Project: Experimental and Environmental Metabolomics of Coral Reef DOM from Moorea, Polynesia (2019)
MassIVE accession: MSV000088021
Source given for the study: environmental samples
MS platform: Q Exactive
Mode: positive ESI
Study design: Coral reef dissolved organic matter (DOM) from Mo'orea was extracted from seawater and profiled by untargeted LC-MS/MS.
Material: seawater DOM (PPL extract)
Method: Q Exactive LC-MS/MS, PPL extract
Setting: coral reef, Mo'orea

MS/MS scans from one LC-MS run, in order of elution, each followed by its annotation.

{"title": 1, "rtS": 578, "chargeState": "1+", "precursor": 708.4164, "peak_list": [[83.0493,5,"C5H7O+"],[89.0598,2],[101.0598,24,"C5H9O2+"],[111.0441,51,"C6H7O2+"],[129.0546,60,"C6H9O3+"],[147.0652,36,"C6H11O4+"],[183.1016,27,"C10H15O3+"],[201.1122,100,"C10H17O4+"],[255.1592,7,"C14H23O4+"],[311.1488,3],[329.1596,14,"C16H25O7+"],[347.1702,3],[383.2070,3],[401.2173,21,"C20H33O8+"],[529.2643,3]]}
Annotation: Ion C34H62NO14+, likely [M+NH4]+ of C34H58O14; structure open.
Possible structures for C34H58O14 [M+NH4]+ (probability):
- O=C(CCCCC(=O)OCCCCOC(=O)CCCCC(=O)OCCCCOC(=O)CCCCC(=O)OCCCCO)OCCCCO (in silico) 0.14
- other 0.86

{"title": 2, "rtS": 584, "chargeState": "1+", "precursor": 606.3484, "peak_list": [[81.0703,4,"C6H9+"],[83.0493,11,"C5H7O+"],[89.0599,16,"C4H9O2+"],[95.0493,6,"C6H7O+"],[97.0649,7,"C6H9O+"],[97.1012,6,"C7H13+"],[99.0443,8,"C5H7O2+"],[101.0597,20,"C5H9O2+"],[107.0856,5,"C8H11+"],[109.0650,10,"C7H9O+"],[111.0442,68,"C6H7O2+"],[111.0810,4,"C7H11O+"],[115.0755,15,"C6H11O2+"],[129.0547,63,"C6H9O3+"],[133.0863,9,"C6H13O3+"],[139.0754,11,"C8H11O2+"],[143.0704,52,"C7H11O3+"],[147.0653,31,"C6H11O4+"],[153.0913,6,"C9H13O2+"],[155.0706,9,"C8H11O3+"],[161.0811,54,"C7H13O4+"],[171.1020,7,"C9H15O3+"],[173.0809,5,"C8H13O4+"],[183.1018,28,"C10H15O3+"],[189.1118,10,"C9H17O4+"],[201.1124,100,"C10H17O4+"],[215.1281,85,"C11H19O4+"],[243.1590,12,"C13H23O4+"],[311.1500,5,"C16H23O6+"],[329.1591,19,"C16H25O7+"],[343.1769,5],[361.1857,26,"C17H29O8+"],[401.2173,29,"C20H33O8+"],[415.2308,13],[543.2802,4,"C27H43O11+ (loss of C2H9NO)"],[606.3478,25,"C29H52NO12+ precursor"]]}
Annotation: Ion C29H52NO12+, likely [M+NH4]+ of C29H48O12; structure open.

{"title": 3, "rtS": 585, "chargeState": "1+", "precursor": 562.2858, "peak_list": [[83.0493,6,"C5H7O+"],[89.0599,3],[101.0598,8,"C5H9O2+"],[111.0442,25,"C6H7O2+"],[127.0755,3],[129.0547,15,"C6H9O3+"],[143.0704,3],[147.0654,5,"C6H11O4+"],[155.0704,45,"C8H11O3+"],[161.0810,3],[173.0810,100,"C8H13O4+"],[183.1018,3],[201.1122,10,"C10H17O4+"],[215.1281,3],[217.1073,6,"C10H17O5+"],[227.1279,5,"C12H19O4+"],[345.1549,17,"C16H25O8+"],[545.2596,38,"C26H41O12+ (loss of NH3)"]]}
Annotation: Ion formula probably C26H44NO12+.

{"title": 4, "rtS": 590, "chargeState": "1+", "precursor": 506.3112, "peak_list": [[83.0493,3],[101.0598,7,"C5H9O2+"],[111.0441,15,"C6H7O2+"],[129.0547,12,"C6H9O3+"],[136.1122,8,"C9H14N+"],[147.0653,6,"C6H11O4+"],[162.0915,6,"C10H12NO+"],[176.1072,3],[178.1593,11,"C12H20N+"],[183.1019,4],[186.0914,4],[201.1123,11,"C10H17O4+"],[204.1024,3],[204.1385,6,"C13H18NO+"],[218.1542,11,"C14H20NO+"],[228.1386,6,"C15H18NO+"],[246.1492,37,"C15H20NO2+"],[260.2012,38,"C17H26NO+"],[270.1858,3],[288.1961,100,"C18H26NO2+"],[306.2070,4],[360.2537,9,"C22H34NO3+"],[378.2643,6,"C22H36NO4+"],[488.3013,19,"C28H42NO6+ (loss of H2O)"]]}
Annotation: Ion C28H44NO7+, likely [M+H]+ of C28H43NO7; structure open.

{"title": 5, "rtS": 592, "chargeState": "1+", "precursor": 506.2959, "peak_list": [[83.0493,2],[89.0598,7,"C4H9O2+"],[101.0598,11,"C5H9O2+"],[111.0442,25,"C6H7O2+"],[129.0547,24,"C6H9O3+"],[143.1068,100,"C8H15O2+"],[147.0653,12,"C6H11O4+"],[183.1017,13,"C10H15O3+"],[201.1123,43,"C10H17O4+"],[260.2010,2],[288.1961,6],[289.1649,11,"C14H25O6+"],[329.1598,4],[343.2120,8,"C18H31O6+"],[361.2223,2],[401.2174,12,"C20H33O8+"]]}
Annotation: Ion C24H44NO10+, likely [M+NH4]+ of C24H40O10; structure open.
